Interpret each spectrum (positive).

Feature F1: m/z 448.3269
210.097	0.066 C7H16NO6+
239.237	0.013
283.117	0.037
300.289	0.116 C18H38NO2+ loss of C5H8O5
313.273	0.235 C19H37O3+ loss of C4H9NO4
341.269	0.014
356.279	0.022
367.193	0.011
377.056	0.014
387.274	0.049 C21H39O6+ loss of C2H7NO
391.144	0.016
403.173	0.023
403.233	0.014
412.306	0.138 C23H42NO5+ loss of 2 H2O
421.044	0.011
430.316	1.000 C23H44NO6+ loss of H2O
Interpretation: Ion C23H46NO7+; neutral C23H45NO7, RDBE 2; structure open. tR 67.4 min.

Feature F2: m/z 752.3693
241.107	0.254 C12H17O5+
259.118	0.370 C12H19O6+
277.128	0.110 C12H21O7+
327.144	0.140 C16H23O7+
345.155	1.000 C16H25O8+
346.158	0.273
363.165	0.328 C16H27O9+
431.192	0.793 C20H31O10+
432.195	0.295
449.202	0.388 C20H33O11+
450.206	0.142
517.229	0.406 C24H37O12+
518.232	0.219
535.239	0.314 C24H39O13+
536.242	0.177
603.265	0.177 C28H43O14+ loss of C6H15NO3
604.269	0.128 C28H44O14+•
621.276	0.114 C28H45O15+ loss of C6H13NO2
Interpretation: Likely formula C34H54O17 ([M+NH4]+, ion C34H58NO17+). Confidence 0.93. tR 63.6 min.
Structure candidates for C34H54O17 [M+NH4]+, most likely first: CCOC(=O)CC(C)OC(=O)CC(C)OC(=O)CC(C)OC(=O)CC(C)OC(=O)CC(C)OC(=O)CC(C)OC(=O)CC(C)OC(=O)CC(C)O (in silico) 0.16 | not listed 0.84

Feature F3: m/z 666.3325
241.108	0.227 C12H17O5+
259.119	0.477 C12H19O6+
277.130	0.206 C12H21O7+
327.146	0.102 C16H23O7+
345.156	1.000 C16H25O8+
346.160	0.221
363.167	0.505 C16H27O9+
364.170	0.102
431.194	0.758 C20H31O10+
432.197	0.216
449.204	0.695 C20H33O11+
450.208	0.208
517.231	0.400
518.234	0.161
535.241	0.375
536.245	0.183
603.268	0.101 C28H43O14+ loss of C2H9NO
621.279	0.074 C28H45O15+ loss of C2H7N
Interpretation: The ion is C30H52NO15+. Confidence 0.91. tR 61.8 min.

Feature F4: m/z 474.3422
192.087	0.014
210.098	0.095 C7H16NO6+
247.243	0.041 C18H31+
265.254	0.086 C18H33O+
308.297	0.012
326.307	0.206 C20H40NO2+ loss of C5H8O5
339.291	0.231 C21H39O3+ loss of C4H9NO4
357.302	0.022
364.285	0.022
367.286	0.034
382.297	0.060 C22H40NO4+ loss of C3H8O3
395.281	0.018
413.292	0.047 C23H41O6+ loss of C2H7NO
429.192	0.056
429.265	0.015
438.324	0.184 C25H44NO5+ loss of 2 H2O
456.334	1.000 C25H46NO6+ loss of H2O
Interpretation: Level 4: C25H47NO7 | [M+H]+. tR 66.1 min.

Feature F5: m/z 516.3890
178.107	0.550 C7H16NO4+
234.134	0.054 C10H20NO5+
252.144	0.243 C10H22NO6+
271.145	0.031
309.277	0.039 C20H37O2+
339.290	0.102 C21H39O3+ loss of C7H15NO4
367.284	0.033 C22H39O4+ loss of C6H15NO3
435.311	0.038 C26H43O5+ loss of C2H11NO2
439.306	0.148 C25H43O6+ loss of C3H11NO
453.323	0.067 C26H45O6+ loss of C2H9NO
471.098	0.139
471.217	0.042
472.400	0.193 C27H54NO5+ loss of CO2
487.117	0.051
498.144	0.041
498.379	0.265 C28H52NO6+ loss of H2O
503.689	0.030
516.389	1.000 precursor
Interpretation: Best ion formula, uncertain: C28H54NO7+. Confidence 0.88. tR 67.0 min.

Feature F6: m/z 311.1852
119.049	0.025
131.086	0.019
157.101	0.109 C12H13+ loss of C5H14O5
175.112	0.050 C12H15O+ loss of C5H12O4
237.112	0.351 C13H17O4+ loss of C4H10O
255.123	0.489 C13H19O5+ loss of C4H8
293.175	1.000 C17H25O4+ loss of H2O
294.206	0.016
Interpretation: Likely formula C17H26O5 ([M+H]+, ion C17H27O5+). Confidence 0.98. tR 63.1 min.

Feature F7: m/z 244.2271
74.950	0.016
93.057	0.055
108.044	0.033
137.071	0.042
161.087	0.015
170.947	0.015
179.047	0.148
185.815	0.014
211.087	0.035
212.164	0.089
220.039	0.022
226.217	0.060 C14H28NO+ loss of H2O
227.082	0.074
227.174	0.028
227.201	1.000 C14H27O2+ loss of NH3
228.986	0.028
230.053	0.101
232.039	0.022
Interpretation: The ion is C14H30NO2+. Confidence 0.99. tR 65.3 min.

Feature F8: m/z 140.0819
70.878	0.040
83.060	0.043 C4H7N2+ loss of C2H3NO
95.060	0.053 C5H7N2+ loss of CH3NO
96.056	0.070 C4H6N3+ loss of C2H4O
98.071	0.460 C4H8N3+ loss of C2H2O
98.961	0.067
99.055	0.267 C4H7N2O+ loss of C2H3N
100.063	0.049
112.050	0.040 C4H6N3O+ loss of C2H4
112.087	0.062 C5H10N3+ loss of CO
113.035	0.050
113.071	0.261 C5H9N2O+ loss of HCN
116.135	0.034
120.024	0.055
122.071	1.000 C6H8N3+ loss of H2O
122.096	0.052
123.055	0.156 C6H7N2O+ loss of NH3
129.114	0.039
Interpretation: Likely formula C6H9N3O ([M+H]+, ion C6H10N3O+). Confidence 0.85. tR 80.0 min.

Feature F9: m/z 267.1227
95.049	0.044 C6H7O+ loss of C8H12O4
113.060	0.137 C6H9O2+ loss of C8H10O3
119.049	1.000 C8H7O+ loss of C6H12O4
131.070	0.188 C6H11O3+ loss of C8H8O2
137.060	0.109 C8H9O2+ loss of C6H10O3
191.070	0.013
231.101	0.019
244.059	0.074
245.057	0.018
249.112	0.648 C14H17O4+ loss of H2O
253.065	0.220
Interpretation: The ion is C14H19O5+. Confidence 0.98. tR 65.0 min.

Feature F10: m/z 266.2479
95.085	0.087 C7H11+ loss of C10H21NO
105.070	0.055 C8H9+ loss of C9H23NO
107.085	0.066 C8H11+ loss of C9H21NO
109.101	0.083 C8H13+ loss of C9H19NO
119.086	0.074 C9H11+ loss of C8H21NO
121.101	0.101 C9H13+ loss of C8H19NO
133.101	0.085 C10H13+ loss of C7H19NO
135.117	0.078 C10H15+ loss of C7H17NO
147.117	0.188
149.133	0.205 C11H17+ loss of C6H15NO
161.133	0.172
167.143	0.084 C11H19O+ loss of C6H13N
175.148	0.083
179.143	0.318 C12H19O+ loss of C5H13N
191.179	0.075 C14H23+ loss of C3H9NO
231.211	0.520 C17H27+ loss of H2O + NH3
248.237	0.130 C17H30N+ loss of H2O
249.221	1.000 C17H29O+ loss of NH3
Interpretation: The ion is C17H32NO+. Confidence 0.96. tR 61.3 min.

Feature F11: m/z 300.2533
71.940	0.012
88.052	0.011
112.900	0.011
128.143	0.157 C8H18N+ loss of C9H16O3
178.908	0.012
184.148	0.012
189.999	0.011
191.156	0.014
227.248	0.012
237.185	0.077 C15H25O2+ loss of C2H9NO
237.771	0.011
246.052	0.012
255.196	1.000 C15H27O3+ loss of C2H7N
263.734	0.015
265.768	0.011
277.007	0.013
Interpretation: The ion is C17H34NO3+. Confidence 0.93. tR 63.1 min.

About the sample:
Source given for the study: environmental samples
Acquired on: LTQ Orbitrap Velos Pro
Preparation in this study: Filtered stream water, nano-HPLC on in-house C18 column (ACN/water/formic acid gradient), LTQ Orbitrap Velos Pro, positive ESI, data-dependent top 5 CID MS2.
This injection: microcosm type: biotic; treatment: DBNPA biocide; time: day 7; material: stream water; health: hydraulic fracturing unimpacted; setting: East Elk stream
Data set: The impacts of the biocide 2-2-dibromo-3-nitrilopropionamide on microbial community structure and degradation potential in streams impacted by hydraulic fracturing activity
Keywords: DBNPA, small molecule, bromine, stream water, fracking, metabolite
